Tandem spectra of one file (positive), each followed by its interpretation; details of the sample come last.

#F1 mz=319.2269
81.0700,0.11 = C6H9+
95.0855,0.11 = C7H11+
105.0698,0.09 = C8H9+
107.0855,0.12 = C8H11+
109.1012,0.33 = C8H13+
123.1168,0.32 = C9H15+
133.1011,0.17
147.1168,0.23 = C11H15+
149.0961,0.11 = C10H13O+
151.1117,0.23 = C10H15O+
159.1168,0.10 = C12H15+
163.1117,0.10 = C11H15O+
173.1324,0.12 = C13H17+
193.1223,0.15 = C12H17O2+
199.1481,0.25 = C15H19+
217.1587,0.38 = C15H21O+
245.2263,0.10 = C18H29+
255.2107,0.67 = C19H27+
263.1642,0.66 = C16H23O3+
273.2213,0.88 = C19H29O+
301.2162,0.40 = C20H29O2+
319.2265,1.00 = precursor
Annotation?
Ion formula C20H31O3+; adduct and structure open. Likely class: Prenol lipids. Eluted at 10.5 min.

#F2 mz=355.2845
81.0701,0.86 = C6H9+
83.0857,0.47 = C6H11+
85.0649,0.19 = C5H9O+
93.0700,0.30 = C7H9+
95.0856,1.00 = C7H11+
97.0649,0.20 = C6H9O+
97.1013,0.47 = C7H13+
105.0700,0.19 = C8H9+
107.0856,0.37 = C8H11+
109.1013,0.85 = C8H13+
111.1168,0.23 = C8H15+
119.0856,0.25 = C9H11+
121.1013,0.42
123.1169,0.42 = C9H15+
127.1119,0.26 = C8H15O+
133.1013,0.29
135.1169,0.27 = C10H15+
147.1170,0.21 = C11H15+
149.1327,0.23 = C11H17+
161.1326,0.20 = C12H17+
263.2369,0.18 = C18H31O+
355.2845,0.25 = precursor
What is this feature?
Ion formula C21H39O4+; adduct and structure open. Eluted at 10.5 min.

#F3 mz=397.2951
81.0701,0.05 = C6H9+
85.1014,0.31 = C6H13+
89.0598,0.64
91.0543,0.05 = C7H7+
93.0700,0.16 = C7H9+
95.0493,0.05 = C6H7O+
95.0856,0.05 = C7H11+
107.0856,0.04
109.1013,0.07 = C8H13+
119.0856,0.04
121.0649,1.00 = C8H9O+
133.0861,0.30
147.0806,0.08 = C10H11O+
165.0912,0.52 = C10H13O2+
177.1126,0.06
183.1020,0.05 = C10H15O3+
209.1173,0.13 = C12H17O3+
227.1270,0.03
247.2059,0.07 = C17H27O+
271.1543,0.49 = C14H23O5+
291.2323,0.05 = C19H31O2+
397.2921,0.06 = precursor
Identity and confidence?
Ion formula C23H41O5+; adduct and structure open. Eluted at 10.7 min.

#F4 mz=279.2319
79.0544,0.13 = C6H7+
81.0701,1.00 = C6H9+
83.0857,0.18 = C6H11+
93.0699,0.30 = C7H9+
95.0856,0.96 = C7H11+
107.0856,0.33 = C8H11+
109.1013,0.68 = C8H13+
119.0856,0.15 = C9H11+
121.1013,0.35
123.1169,0.48 = C9H15+
131.0856,0.12 = C10H11+
133.1012,0.15
135.1169,0.25 = C10H15+
137.1326,0.19 = C10H17+
147.1169,0.13 = C11H15+
149.0234,0.59
149.1326,0.18 = C11H17+
173.1325,0.13
219.0572,0.76
243.2110,0.22 = C18H27+
261.2215,0.30 = C18H29O+
279.2303,0.58 = precursor
What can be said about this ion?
Ion formula C18H31O2+; adduct and structure open. Eluted at 10.7 min.

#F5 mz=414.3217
81.0701,0.03
85.1013,0.14 = C6H13+
89.0598,0.56
91.0543,0.03
93.0700,0.11 = C7H9+
95.0492,0.04 = C6H7O+
95.0856,0.05
107.0856,0.03
109.1013,0.05
121.0649,0.94 = C8H9O+
133.0860,0.31
135.0805,0.05
147.0806,0.07 = C10H11O+
149.0963,0.04
165.0912,0.56 = C10H13O2+
177.1124,0.09
183.1019,0.06 = C10H15O3+
209.1174,0.15 = C12H17O3+
227.1279,0.03 = C12H19O4+
271.1543,1.00 = C14H23O5+
291.2322,0.06
397.2953,0.08
What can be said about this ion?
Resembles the [M+NH4]+ spectrum of MG 18:3 (m/z 370.2952); the precursor differs by +C2H4O. 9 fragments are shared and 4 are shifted. Likely C23H40O5, observed as [M+NH4]+. The formula is firmer than the structure. Eluted at 10.8 min.

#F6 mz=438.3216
81.0701,0.15 = C6H9+
85.1013,0.51 = C6H13+
87.0442,0.12 = C4H7O2+
89.0598,1.00
95.0856,0.18 = C7H11+
97.1013,0.10 = C7H13+
103.0390,0.17 = C4H7O3+
103.0754,0.13 = C5H11O2+
107.0855,0.14 = C8H11+
109.1012,0.13 = C8H13+
121.1012,0.14
133.0860,0.74
135.1169,0.13 = C10H15+
161.1326,0.15 = C12H17+
177.1125,0.13
239.1492,0.51
283.2422,0.11
318.2795,0.13 = C21H36NO+
343.2635,0.12 = C23H35O2+
402.3007,0.16 = C25H40NO3+
420.3107,0.32 = C25H42NO4+
421.3533,0.38
Best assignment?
Ion formula C25H44NO5+; adduct and structure open. Eluted at 10.8 min.

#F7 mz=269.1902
81.0701,0.07 = C6H9+
83.0857,0.06 = C6H11+
93.0700,0.05 = C7H9+
95.0856,0.22 = C7H11+
97.1013,0.06 = C7H13+
107.0856,0.05 = C8H11+
109.1013,0.06 = C8H13+
111.1170,0.03 = C8H15+
121.0649,0.02 = C8H9O+
121.1012,0.05
123.1168,0.03 = C9H15+
135.1169,0.05 = C10H15+
147.0804,0.03 = C10H11O+
149.1326,0.03 = C11H17+
175.1119,0.08 = C12H15O+
187.1119,0.03 = C13H15O+
213.1276,0.11 = C15H17O+
219.2109,0.02
227.1433,0.03 = C16H19O+
228.2325,0.11
251.2009,0.03
269.1901,1.00 = precursor
Best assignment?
Ion formula C19H25O+; adduct and structure open. Eluted at 10.9 min.

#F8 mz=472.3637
81.0701,0.21 = C6H9+
85.1014,0.30 = C6H13+
89.0598,0.89
93.0700,0.20 = C7H9+
95.0856,0.27 = C7H11+
107.0856,0.16 = C8H11+
109.1013,0.24 = C8H13+
119.0857,0.13 = C9H11+
121.0649,0.92 = C8H9O+
121.1012,0.16
123.1168,0.15 = C9H15+
133.0861,0.75
133.1009,0.11
135.0806,0.16 = C9H11O+
147.0806,0.15 = C10H11O+
149.0962,0.15 = C10H13O+
165.0912,0.61 = C10H13O2+
209.1175,0.26 = C12H17O3+
305.2477,0.15
315.1805,1.00 = C16H27O6+
454.3433,0.19
455.3375,0.19 = C26H47O6+
Which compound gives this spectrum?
C26H50NO6+; most likely C26H46O6 as [M+NH4]+. No structure assigned. Likely class: Benzene and substituted derivatives. Eluted at 10.9 min.
Ranked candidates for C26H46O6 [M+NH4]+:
- CCCCCCCC(C)(C)c1ccc(OCCOCCOCCOCCOCCO)cc1 (in silico): 0.07
- CCCCCCCCCCc1ccc(OCCOCCOCCOCCOCCO)cc1 (in silico): 0.06
- something else: 0.87

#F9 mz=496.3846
81.0702,0.15 = C6H9+
83.0858,0.22 = C6H11+
85.1014,0.51 = C6H13+
87.0442,0.17 = C4H7O2+
89.0599,0.53 = C4H9O2+
95.0857,0.20 = C7H11+
97.1014,0.30 = C7H13+
101.0963,0.23 = C6H13O+
103.0392,0.27 = C4H7O3+
107.0855,0.12 = C8H11+
109.1014,0.18 = C8H13+
111.1170,0.15 = C8H15+
113.1326,0.35 = C8H17+
117.0548,0.66 = C5H9O3+
117.0911,1.00 = C6H13O2+
121.1014,0.14
123.1171,0.11 = C9H15+
133.0861,0.34
171.1745,0.18 = C11H23O+
177.1124,0.12 = C8H17O4+
229.2166,0.22 = C14H29O2+
283.1749,0.15 = C12H27O7+
Best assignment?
C25H54NO8+; most likely C25H50O8 as [M+NH4]+. No structure assigned. Eluted at 11.0 min.

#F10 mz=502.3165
81.0701,0.15 = C6H9+
89.0598,0.11
93.0701,0.16 = C7H9+
95.0857,0.17 = C7H11+
107.0855,0.09 = C8H11+
109.1013,0.14 = C8H13+
112.1122,1.00 = C7H14N+
121.0650,0.08 = C8H9O+
121.1013,0.08
123.1170,0.07 = C9H15+
138.0916,0.18 = C8H12NO+
147.1172,0.07 = C11H15+
154.1228,0.57 = C9H16NO+
164.1436,0.10 = C11H18N+
178.9506,0.16
180.1021,0.30 = C10H14NO2+
198.1128,0.33 = C10H16NO3+
398.3061,0.17 = C26H40NO2+
416.3167,0.21 = C26H42NO3+
440.3161,0.15 = C28H42NO3+
458.3279,0.12 = C28H44NO4+
502.3191,0.25 = precursor
What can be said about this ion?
Ion formula C29H44NO6+; adduct and structure open. Eluted at 11.0 min.

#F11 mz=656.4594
81.0702,0.11 = C6H9+
83.0858,0.07 = C6H11+
86.0967,0.19 = C5H12N+
93.0700,0.07 = C7H9+
95.0494,0.07 = C6H7O+
95.0857,0.15 = C7H11+
97.0650,0.09 = C6H9O+
100.1122,1.00 = C6H14N+
107.0857,0.11 = C8H11+
109.1014,0.14 = C8H13+
119.0857,0.08 = C9H11+
121.1013,0.11
125.0961,0.08 = C8H13O+
133.1013,0.09
147.1171,0.07 = C11H15+
228.1599,0.15 = C12H22NO3+
285.2181,0.13 = C15H29N2O3+
299.2333,0.27 = C16H31N2O3+
327.2284,0.33 = C17H31N2O4+
458.3233,0.07 = C23H44N3O6+
611.4386,0.45 = C32H59N4O7+
639.4321,0.38 = C33H59N4O8+
Annotation?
C33H62N5O8+; most likely C33H58N4O8 as [M+NH4]+. No structure assigned. Likely class: Peptidomimetics. Eluted at 11.0 min.
Ranked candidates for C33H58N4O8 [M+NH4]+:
- CC(C)CC1NC(=O)C(C(C)C)NC(=O)CC(C)COC(=O)C(CC(C)C)N(C)C(=O)C(C(C)C)NC(=O)C(C(C)C)OC1=O: 0.11
- Sporidesmolide-I, CC(C)CC1N=C(O)C(C(C)C)N=C(O)C(C(C)C)OC(=O)C(CC(C)C)N(C)C(=O)C(C(C)C)N=C(O)C(C(C)C)OC1=O: 0.06
- something else: 0.83

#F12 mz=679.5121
81.0702,0.02
86.0966,0.51 = C5H12N+
93.0700,0.02
95.0492,0.02
95.0857,0.03
107.0855,0.02
109.1014,0.03
119.0857,0.02
121.1014,0.02
123.0804,0.02
154.1595,0.01
199.1807,0.56 = C11H23N2O+
227.1758,1.00 = C12H23N2O2+
267.2433,0.03
295.2383,0.09 = C17H31N2O2+
340.2600,0.62 = C18H34N3O3+
408.3228,0.03
425.3496,0.09 = C23H45N4O3+
453.3440,0.48 = C24H45N4O4+
521.4039,0.02
538.4330,0.03
566.4284,0.21 = C30H56N5O5+
Annotation?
Ion formula C36H67N6O6+; adduct and structure open. Likely class: Carboxylic acids and derivatives. Eluted at 11.0 min.

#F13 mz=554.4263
81.0701,0.05 = C6H9+
83.0858,0.14 = C6H11+
85.1014,0.08 = C6H13+
89.0598,0.05 = C4H9O2+
95.0857,0.06 = C7H11+
97.1013,0.24 = C7H13+
99.0806,0.06 = C6H11O+
101.0962,0.24 = C6H13O+
111.1169,0.14 = C8H15+
113.1326,0.38 = C8H17+
115.0755,0.10 = C6H11O2+
117.0548,0.67 = C5H9O3+
117.0911,1.00 = C6H13O2+
119.1067,0.05 = C6H15O2+
159.1379,0.06 = C9H19O2+
171.1745,0.24 = C11H23O+
175.0971,0.09 = C8H15O4+
175.1331,0.12 = C9H19O3+
229.2165,0.23 = C14H29O2+
251.1488,0.07 = C11H23O6+
255.2324,0.06 = C16H31O2+
447.3474,0.05
What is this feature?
C28H60NO9+; most likely C28H56O9 as [M+NH4]+. No structure assigned. Eluted at 11.1 min.

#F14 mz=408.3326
81.0703,0.14 = C6H9+
83.0858,0.33 = C6H11+
85.1014,0.62 = C6H13+
87.0443,1.00 = C4H7O2+
89.0599,0.65
95.0858,0.12 = C7H11+
97.1014,0.41 = C7H13+
101.0962,0.13 = C6H13O+
109.1017,0.10 = C8H13+
111.1169,0.16 = C8H15+
113.1326,0.39 = C8H17+
117.0912,0.88 = C6H13O2+
123.1170,0.10 = C9H15+
133.0861,0.36
149.0238,0.17
150.0270,0.08
171.1746,0.15 = C11H23O+
195.1229,0.51 = C8H19O5+
229.2164,0.13 = C14H29O2+
363.3104,0.12 = C20H43O5+
391.3441,0.31
408.3328,0.14 = precursor
Identity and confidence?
C21H46NO6+; most likely C21H42O6 as [M+NH4]+. No structure assigned. Eluted at 11.1 min.

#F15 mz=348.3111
75.0444,0.13 = C3H7O2+
81.0702,0.03
83.0858,0.07 = C6H11+
85.1014,1.00 = C6H13+
95.0858,0.04
97.0650,0.13 = C6H9O+
97.1013,0.08 = C7H13+
99.1169,0.11 = C7H15+
107.0496,0.05 = C7H7O+
109.1010,0.02
111.1169,0.05 = C8H15+
115.0755,0.78 = C6H11O2+
117.0911,0.22 = C6H13O2+
131.0700,0.02
133.0861,0.09
141.1640,0.12 = C10H21+
173.1183,0.06 = C9H17O3+
174.1276,0.10
175.1314,0.13
191.1281,0.26 = C9H19O4+
199.2057,0.02
331.2857,0.05
What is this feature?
Ion formula probably C19H42NO4+. Eluted at 11.2 min.

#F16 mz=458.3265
81.0701,0.05 = C6H9+
89.0600,0.03
93.0701,0.08 = C7H9+
95.0857,0.07 = C7H11+
97.1014,0.03
107.0857,0.04 = C8H11+
109.1014,0.04 = C8H13+
112.1122,1.00 = C7H14N+
121.0649,0.03
121.1014,0.03
123.1170,0.04 = C9H15+
133.1013,0.03
135.1171,0.02
154.1229,0.93 = C9H16NO+
164.1437,0.05 = C11H18N+
177.1279,0.04 = C12H17O+
255.1750,0.03
380.2950,0.06 = C26H38NO+
398.3065,0.12 = C26H40NO2+
422.3068,0.03
440.3156,0.17 = C28H42NO3+
458.3225,0.23 = precursor
Best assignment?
Ion formula C28H44NO4+; adduct and structure open. Eluted at 11.2 min.

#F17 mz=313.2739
81.0702,0.24 = C6H9+
83.0858,0.19 = C6H11+
85.0650,0.04 = C5H9O+
85.1014,0.26 = C6H13+
89.0599,0.05
93.0699,0.04 = C7H9+
95.0857,0.37 = C7H11+
97.1014,0.14 = C7H13+
107.0858,0.05 = C8H11+
109.1014,0.24 = C8H13+
111.1169,0.06 = C8H15+
119.0858,0.04 = C9H11+
121.1016,0.05
123.1170,0.11 = C9H15+
133.1014,0.03
135.1172,0.04 = C10H15+
137.1325,0.07 = C10H17+
239.2373,0.05
257.2478,0.06
272.2863,0.04
277.2174,0.04
313.2773,1.00 = precursor
Identity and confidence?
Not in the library, but it fragments like FA 18:2;O offset by +16.0313 = +CH4. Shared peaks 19, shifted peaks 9. That gives C19H36O3 ([M+H]+). The formula is firmer than the structure. Eluted at 11.2 min.

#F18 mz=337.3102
81.0701,0.08 = C6H9+
83.0857,0.07 = C6H11+
95.0856,0.15 = C7H11+
97.1013,0.60 = C7H13+
99.0806,0.02
99.0917,0.03
109.1013,0.16 = C8H13+
111.1169,0.05 = C8H15+
121.1014,0.03
123.1169,0.09 = C9H15+
125.1326,0.10 = C9H17+
127.1118,0.04
135.1168,0.03
137.1326,1.00 = C10H17+
141.1275,0.28 = C9H17O+
149.1326,0.03
151.1483,0.05 = C11H19+
155.1432,0.10 = C10H19O+
165.1639,0.07 = C12H21+
169.1588,0.02
183.1746,0.05 = C12H23O+
337.3104,0.75 = precursor
What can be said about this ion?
Ion formula C22H41O2+; adduct and structure open. Eluted at 11.2 min.

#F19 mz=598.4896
81.0700,0.05 = C6H9+
83.0858,0.15 = C6H11+
85.1014,0.05 = C6H13+
95.0856,0.09 = C7H11+
97.1013,0.23 = C7H13+
99.0805,0.07 = C6H11O+
101.0962,0.21 = C6H13O+
103.0754,0.11 = C5H11O2+
107.0856,0.05 = C8H11+
109.1015,0.06 = C8H13+
111.1169,0.12 = C8H15+
113.1326,0.41 = C8H17+
115.0756,0.10 = C6H11O2+
117.0911,1.00 = C6H13O2+
119.1068,0.05 = C6H15O2+
161.1177,0.05 = C8H17O3+
171.1745,0.25 = C11H23O+
175.1333,0.15 = C9H19O3+
229.2166,0.23 = C14H29O2+
233.1746,0.10 = C12H25O4+
287.2592,0.09 = C17H35O3+
447.3478,0.05
Best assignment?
C31H68NO9+; most likely C31H64O9 as [M+NH4]+. No structure assigned. Likely class: Organooxygen compounds. Eluted at 11.3 min.

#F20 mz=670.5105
81.0701,0.22 = C6H9+
83.0857,0.23 = C6H11+
85.0765,0.20
89.0599,0.15 = C4H9O2+
93.0700,0.12 = C7H9+
95.0856,0.25 = C7H11+
97.0649,0.13 = C6H9O+
97.1013,0.25 = C7H13+
99.0804,0.15 = C6H11O+
101.0963,0.22 = C6H13O+
107.0857,0.14 = C8H11+
109.1013,0.24 = C8H13+
111.1171,0.13 = C8H15+
113.1325,0.38 = C8H17+
117.0548,0.35 = C5H9O3+
117.0910,1.00 = C6H13O2+
121.1014,0.16
133.1015,0.12
147.1171,0.14 = C11H15+
171.1746,0.20 = C11H23O+
229.2164,0.16 = C14H29O2+
283.2633,0.62 = C18H35O2+
What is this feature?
C34H72NO11+; most likely C34H68O11 as [M+NH4]+. No structure assigned. Eluted at 11.4 min.

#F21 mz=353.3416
81.0701,0.45 = C6H9+
83.0857,0.49 = C6H11+
85.0648,0.12 = C5H9O+
85.1014,0.12 = C6H13+
93.0698,0.13 = C7H9+
95.0856,0.67 = C7H11+
97.1012,0.62 = C7H13+
107.0856,0.22 = C8H11+
109.1012,1.00 = C8H13+
111.1169,0.38 = C8H15+
119.0854,0.11 = C9H11+
121.1013,0.24
123.1168,0.64 = C9H15+
127.1119,0.14 = C8H15O+
133.1014,0.12
135.1168,0.24 = C10H15+
137.1324,0.32 = C10H17+
149.1328,0.25 = C11H17+
151.1484,0.33 = C11H19+
165.1637,0.13 = C12H21+
191.1793,0.18 = C14H23+
353.3435,0.13 = precursor
Annotation?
C23H45O2+; most likely C23H44O2 as [M+H]+. No structure assigned. Eluted at 11.4 min.

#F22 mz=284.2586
83.0493,0.10 = C5H7O+
85.1013,0.03
98.0600,0.03
99.0805,0.03
102.0913,0.03
112.1120,0.06 = C7H14N+
116.0706,0.32 = C5H10NO2+
116.1070,0.10 = C6H14NO+
130.1225,0.04 = C7H16NO+
140.1070,1.00 = C8H14NO+
144.1747,0.12 = C9H22N+
146.1540,0.03
155.1305,0.05
172.1330,0.06 = C9H18NO2+
172.2060,0.12 = C11H26N+
186.1853,0.83 = C11H24NO+
284.2612,0.37 = precursor
Identity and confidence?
C17H34NO2+; most likely C17H33NO2 as [M+H]+. No structure assigned. Eluted at 11.5 min.
Ranked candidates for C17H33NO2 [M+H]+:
- 2,2,6,6-tetramethyl-1-octoxypiperidin-4-one, CCCCCCCCON1C(C)(C)CC(=O)CC1(C)C: 0.45
- 2,2,6,6-tetramethyl-1-octan-2-yloxypiperidin-4-one, CCCCCCC(C)ON1C(C)(C)CC(=O)CC1(C)C: 0.03
- something else: 0.52

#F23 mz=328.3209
81.0700,0.10 = C6H9+
83.0857,0.07 = C6H11+
85.1014,0.13 = C6H13+
89.0601,0.01
95.0855,0.16 = C7H11+
97.1012,0.08 = C7H13+
104.0706,0.09 = C4H10NO2+
107.0857,0.01 = C8H11+
109.1012,0.10 = C8H13+
111.1170,0.03 = C8H15+
121.1010,0.01
123.1168,0.04 = C9H15+
133.0862,0.01
137.1324,0.02 = C10H17+
165.1645,0.01 = C12H21+
216.1021,0.03
267.2692,0.01 = C18H35O+
287.2015,0.01
296.2948,0.02 = C19H38NO+
310.3104,0.20 = C20H40NO+
311.2948,0.53 = C20H39O2+
328.3243,1.00 = precursor
Best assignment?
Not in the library, but it fragments like Heptadecanoyl Ethanolamide (CCCCCCCCCCCCCCCCC(=O)NCCO) offset by +14.0157 = +CH2. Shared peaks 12, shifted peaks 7. Likely C20H41NO2, observed as [M+H]+. Likely change: one more CH2 (methylated form or homolog). Treat the relationship as a lead only. Eluted at 11.5 min.

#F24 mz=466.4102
81.0702,0.04 = C6H9+
83.0857,0.11 = C6H11+
85.1013,1.00 = C6H13+
89.0598,0.10
95.0857,0.05 = C7H11+
97.1013,0.07 = C7H13+
99.0805,0.03
99.1168,0.14 = C7H15+
101.0963,0.07 = C6H13O+
109.1012,0.05 = C8H13+
111.1169,0.05 = C8H15+
117.0911,0.45 = C6H13O2+
125.1326,0.03
133.0862,0.06
139.1484,0.03
141.1638,0.16 = C10H21+
175.1332,0.07 = C9H19O3+
199.2056,0.08 = C13H27O+
233.1739,0.04
257.2475,0.06
447.3488,0.03
449.3845,0.11 = C25H53O6+
Identity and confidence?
C25H56NO6+; most likely C25H52O6 as [M+NH4]+. No structure assigned. Likely class: Organooxygen compounds. Eluted at 11.5 min.
Ranked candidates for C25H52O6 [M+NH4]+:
- CCCCCCCCCCOCC(C)OCC(C)OCC(C)OCC(C)OCC(C)O (in silico): 0.19
- CCCCCCCCCCOC(C)COC(C)COC(C)COC(C)COC(C)CO: 0.04
- something else: 0.77

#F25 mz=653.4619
93.0700,0.09 = C7H9+
95.0856,0.17 = C7H11+
107.0856,0.10 = C8H11+
109.1013,0.08 = C8H13+
111.0805,0.28 = C7H11O+
113.0961,0.08 = C7H13O+
121.1012,0.16
135.1168,0.20 = C10H15+
139.0753,0.12 = C8H11O2+
147.1169,0.11 = C11H15+
157.0861,1.00 = C8H13O3+
161.1326,0.10 = C12H17+
193.1225,0.11 = C12H17O2+
259.1694,0.14 = C17H23O2+
277.1798,0.16 = C17H25O3+
295.1908,0.07 = C17H27O4+
443.3525,0.07 = C29H47O3+
475.3062,0.11
513.3578,0.11
581.4205,0.09 = C37H57O5+
599.4307,0.18 = C37H59O6+
617.4420,0.21 = C37H61O7+
Identity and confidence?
Ion formula C37H65O9+; adduct and structure open. Eluted at 11.7 min.

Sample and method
Source given for the study: environmental samples
Mass spectrometer: Q Exactive
Material: aerosol filter extract
Data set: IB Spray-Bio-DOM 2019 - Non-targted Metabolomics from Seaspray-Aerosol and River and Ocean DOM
